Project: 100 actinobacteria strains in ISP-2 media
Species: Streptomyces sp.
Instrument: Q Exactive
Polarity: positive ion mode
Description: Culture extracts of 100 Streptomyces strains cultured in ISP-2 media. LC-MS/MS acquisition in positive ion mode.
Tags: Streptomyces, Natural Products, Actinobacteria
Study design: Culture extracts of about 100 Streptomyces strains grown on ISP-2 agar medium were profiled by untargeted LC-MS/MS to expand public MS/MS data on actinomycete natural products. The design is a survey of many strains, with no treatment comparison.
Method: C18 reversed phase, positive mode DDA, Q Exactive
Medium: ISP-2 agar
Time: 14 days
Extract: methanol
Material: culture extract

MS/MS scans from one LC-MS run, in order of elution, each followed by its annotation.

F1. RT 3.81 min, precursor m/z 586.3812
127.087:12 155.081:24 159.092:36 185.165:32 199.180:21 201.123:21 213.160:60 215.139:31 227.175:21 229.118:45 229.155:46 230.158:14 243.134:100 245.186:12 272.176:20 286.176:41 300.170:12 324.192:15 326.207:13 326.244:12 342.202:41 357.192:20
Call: C28H52N5O8+; most likely C28H51N5O8 as [M+H]+. No structure assigned.
Peak formulas, by exact mass: 357.192 = C18H29O7+ | 342.202 = C16H28N3O5+ | 326.244 = C17H32N3O3+ | 326.207 = C16H28N3O4+ | 324.192 = C16H26N3O4+ | 300.170 = C17H22N3O2+ | 286.176 = C13H24N3O4+ | 272.176 = C16H22N3O+ | 245.186 = C12H25N2O3+ | 243.134 = C11H19N2O4+ | 229.155 = C11H21N2O3+ | 229.118 = C10H17N2O4+ | 227.175 = C12H23N2O2+ | 215.139 = C10H19N2O3+ | 213.160 = C11H21N2O2+ | 201.123 = C9H17N2O3+ | 199.180 = C11H23N2O+ | 185.165 = C10H21N2O+ | 159.092 = C10H11N2+ | 155.081 = C7H11N2O2+ | 127.087 = C6H11N2O+

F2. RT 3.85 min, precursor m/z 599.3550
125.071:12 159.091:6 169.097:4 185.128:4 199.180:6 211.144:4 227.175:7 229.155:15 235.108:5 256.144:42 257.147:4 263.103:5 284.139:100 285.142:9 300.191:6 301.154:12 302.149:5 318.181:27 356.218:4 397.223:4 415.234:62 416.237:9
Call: C31H47N6O6+; most likely C31H46N6O6 as [M+H]+. No structure assigned. Class: Polypeptides.
Peak formulas, by exact mass: 415.234 = C22H31N4O4+ (loss of C9H16N2O2) | 318.181 = C17H24N3O3+ | 301.154 = C17H21N2O3+ | 300.191 = C14H26N3O4+ | 284.139 = C16H18N3O2+ | 256.144 = C15H18N3O+ | 235.108 = C12H15N2O3+ | 229.155 = C11H21N2O3+ | 227.175 = C12H23N2O2+ | 199.180 = C11H23N2O+ | 185.128 = C9H17N2O2+ | 169.097 = C8H13N2O2+ | 159.091 = C10H11N2+ | 125.071 = C6H9N2O+

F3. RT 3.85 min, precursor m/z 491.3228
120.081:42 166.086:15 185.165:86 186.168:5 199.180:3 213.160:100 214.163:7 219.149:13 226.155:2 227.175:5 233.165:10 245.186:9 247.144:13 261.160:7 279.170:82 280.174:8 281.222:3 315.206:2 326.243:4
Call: C26H43N4O5+; most likely C26H42N4O5 as [M+H]+. No structure assigned. Class: Polypeptides.
Peak formulas, by exact mass: 326.243 = C17H32N3O3+ (loss of C9H11NO2) | 279.170 = C15H23N2O3+ | 261.160 = C15H21N2O2+ | 247.144 = C14H19N2O2+ | 245.186 = C12H25N2O3+ | 233.165 = C14H21N2O+ | 227.175 = C12H23N2O2+ | 219.149 = C13H19N2O+ | 213.160 = C11H21N2O2+ | 185.165 = C10H21N2O+ | 166.086 = C9H12NO2+ | 120.081 = C8H10N+

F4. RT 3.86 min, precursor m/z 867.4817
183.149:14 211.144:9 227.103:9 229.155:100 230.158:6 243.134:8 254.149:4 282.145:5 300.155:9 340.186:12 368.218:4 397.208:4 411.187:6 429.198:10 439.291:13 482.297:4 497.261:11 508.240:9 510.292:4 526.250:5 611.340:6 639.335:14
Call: No annotation.

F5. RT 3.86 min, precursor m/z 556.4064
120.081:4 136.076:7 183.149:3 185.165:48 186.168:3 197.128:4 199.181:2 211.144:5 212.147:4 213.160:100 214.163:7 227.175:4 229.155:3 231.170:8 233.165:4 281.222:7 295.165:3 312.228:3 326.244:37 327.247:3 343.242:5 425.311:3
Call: C28H54N5O6+; most likely C28H53N5O6 as [M+H]+. No structure assigned.
Peak formulas, by exact mass: 326.244 = C17H32N3O3+ | 281.222 = C16H29N2O2+ | 233.165 = C14H21N2O+ | 231.170 = C11H23N2O3+ | 227.175 = C12H23N2O2+ | 213.160 = C11H21N2O2+ | 211.144 = C11H19N2O2+ | 185.165 = C10H21N2O+ | 136.076 = C8H10NO+ | 120.081 = C8H10N+

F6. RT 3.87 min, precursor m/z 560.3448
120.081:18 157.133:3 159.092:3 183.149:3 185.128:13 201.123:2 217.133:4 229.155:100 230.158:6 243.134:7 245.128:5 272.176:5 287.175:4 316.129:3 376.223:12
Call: C29H46N5O6+; most likely C29H45N5O6 as [M+H]+. No structure assigned.
Peak formulas, by exact mass: 376.223 = C20H30N3O4+ (loss of C9H16N2O2) | 272.176 = C16H22N3O+ | 245.128 = C14H17N2O2+ | 243.134 = C11H19N2O4+ | 229.155 = C11H21N2O3+ | 185.128 = C9H17N2O2+ | 120.081 = C8H10N+

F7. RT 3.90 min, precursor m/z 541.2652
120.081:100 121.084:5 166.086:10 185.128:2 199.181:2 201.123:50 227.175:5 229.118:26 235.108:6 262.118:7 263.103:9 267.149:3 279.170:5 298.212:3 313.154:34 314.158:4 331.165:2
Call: C28H37N4O7+; most likely C28H36N4O7 as [M+H]+. No structure assigned. Class: Polypeptides.
Ranked candidates for C28H36N4O7 [M+H]+: 0.16 CC(C)CC(N)C(=O)NC(CC(=O)O)C(=O)NC(Cc1ccccc1)C(=O)NC(Cc1ccccc1)C(=O)O (in silico) | 0.84 none of these
Peak formulas, by exact mass: 313.154 = C18H21N2O3+ | 279.170 = C15H23N2O3+ | 263.103 = C13H15N2O4+ | 262.118 = C13H16N3O3+ | 235.108 = C12H15N2O3+ | 229.118 = C10H17N2O4+ | 227.175 = C12H23N2O2+ | 201.123 = C9H17N2O3+ | 166.086 = C9H12NO2+ | 120.081 = C8H10N+

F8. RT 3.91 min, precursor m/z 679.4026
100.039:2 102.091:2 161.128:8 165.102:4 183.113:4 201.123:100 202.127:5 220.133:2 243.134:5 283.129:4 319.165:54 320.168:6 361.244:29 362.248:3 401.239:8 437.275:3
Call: C33H55N6O9+; most likely C33H54N6O9 as [M+H]+. No structure assigned.
Ranked candidates for C33H54N6O9 [M+H]+: 0.23 CC(=O)N(O)CCCCCNC(=O)CCC(=O)N(O)CCCCCNC(=O)CCC(=O)N(O)CCCCCNC(=O)Cc1ccccc1 | 0.03 CC(=O)NCCCCCN(O)C(=O)CCC(=O)NCCCCCN(O)C(=O)CCC(=O)NCCCCCN(O)C(=O)Cc1ccccc1 (in silico) | 0.74 none of these
Peak formulas, by exact mass: 401.239 = C18H33N4O6+ | 361.244 = C16H33N4O5+ | 243.134 = C11H19N2O4+ | 201.123 = C9H17N2O3+ | 183.113 = C9H15N2O2+ | 161.128 = C7H17N2O2+

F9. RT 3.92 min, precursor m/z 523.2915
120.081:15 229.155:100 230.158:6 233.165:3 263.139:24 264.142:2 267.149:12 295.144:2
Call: Ion formula C29H39N4O5+; adduct and structure open.
Peak formulas, by exact mass: 267.149 = C17H19N2O+ | 263.139 = C14H19N2O3+ | 229.155 = C11H21N2O3+ | 120.081 = C8H10N+

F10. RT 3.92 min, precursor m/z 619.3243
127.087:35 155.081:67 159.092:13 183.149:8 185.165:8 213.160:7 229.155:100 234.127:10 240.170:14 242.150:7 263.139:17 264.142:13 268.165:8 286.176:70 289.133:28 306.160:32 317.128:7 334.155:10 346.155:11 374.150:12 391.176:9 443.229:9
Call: C33H43N6O6+; most likely C33H42N6O6 as [M+H]+. No structure assigned.
Peak formulas, by exact mass: 443.229 = C23H31N4O5+ (loss of C10H12N2O) | 391.176 = C22H23N4O3+ | 374.150 = C22H20N3O3+ | 346.155 = C21H20N3O2+ | 334.155 = C20H20N3O2+ | 317.128 = C20H17N2O2+ | 306.160 = C19H20N3O+ | 289.133 = C19H17N2O+ | 286.176 = C13H24N3O4+ | 268.165 = C13H22N3O3+ | 263.139 = C14H19N2O3+ | 242.150 = C11H20N3O3+ | 240.170 = C12H22N3O2+ | 234.127 = C17H16N+ | 229.155 = C11H21N2O3+ | 213.160 = C11H21N2O2+ | 185.165 = C10H21N2O+ | 183.149 = C10H19N2O+ | 159.092 = C10H11N2+ | 155.081 = C7H11N2O2+ | 127.087 = C6H11N2O+

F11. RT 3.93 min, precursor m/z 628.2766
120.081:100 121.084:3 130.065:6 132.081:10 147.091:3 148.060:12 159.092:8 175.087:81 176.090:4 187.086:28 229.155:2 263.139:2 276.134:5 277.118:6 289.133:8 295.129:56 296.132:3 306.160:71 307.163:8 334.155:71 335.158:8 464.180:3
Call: C34H38N5O7+; most likely C34H37N5O7 as [M+H]+. No structure assigned.
Ranked candidates for C34H37N5O7 [M+H]+: 0.19 NC(Cc1ccccc1)C(=O)NC(Cc1c[nH]c2ccccc12)C(=O)NC(Cc1ccccc1)C(=O)NC(CCC(=O)O)C(=O)O (in silico) | 0.81 none of these
Peak formulas, by exact mass: 334.155 = C20H20N3O2+ | 306.160 = C19H20N3O+ | 295.129 = C14H19N2O5+ | 289.133 = C19H17N2O+ | 277.118 = C14H17N2O4+ | 276.134 = C14H18N3O3+ | 187.086 = C11H11N2O+ | 175.087 = C10H11N2O+ | 159.092 = C10H11N2+ | 148.060 = C5H10NO4+ | 132.081 = C9H10N+ | 130.065 = C9H8N+ | 120.081 = C8H10N+

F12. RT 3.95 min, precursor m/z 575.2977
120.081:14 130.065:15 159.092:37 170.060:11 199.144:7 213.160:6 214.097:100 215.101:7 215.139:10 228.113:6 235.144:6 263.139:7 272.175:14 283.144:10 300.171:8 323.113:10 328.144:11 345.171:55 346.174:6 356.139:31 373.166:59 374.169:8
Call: C31H39N6O5+; most likely C31H38N6O5 as [M+H]+. No structure assigned. Class: Polypeptides.
Peak formulas, by exact mass: 373.166 = C22H21N4O2+ | 356.139 = C22H18N3O2+ | 328.144 = C21H18N3O+ | 323.113 = C17H15N4O3+ | 300.171 = C17H22N3O2+ | 283.144 = C17H19N2O2+ | 272.175 = C16H22N3O+ | 263.139 = C14H19N2O3+ | 235.144 = C13H19N2O2+ | 228.113 = C13H14N3O+ | 215.139 = C10H19N2O3+ | 214.097 = C12H12N3O+ | 213.160 = C11H21N2O2+ | 199.144 = C10H19N2O2+ | 170.060 = C11H8NO+ | 159.092 = C10H11N2+ | 130.065 = C9H8N+ | 120.081 = C8H10N+
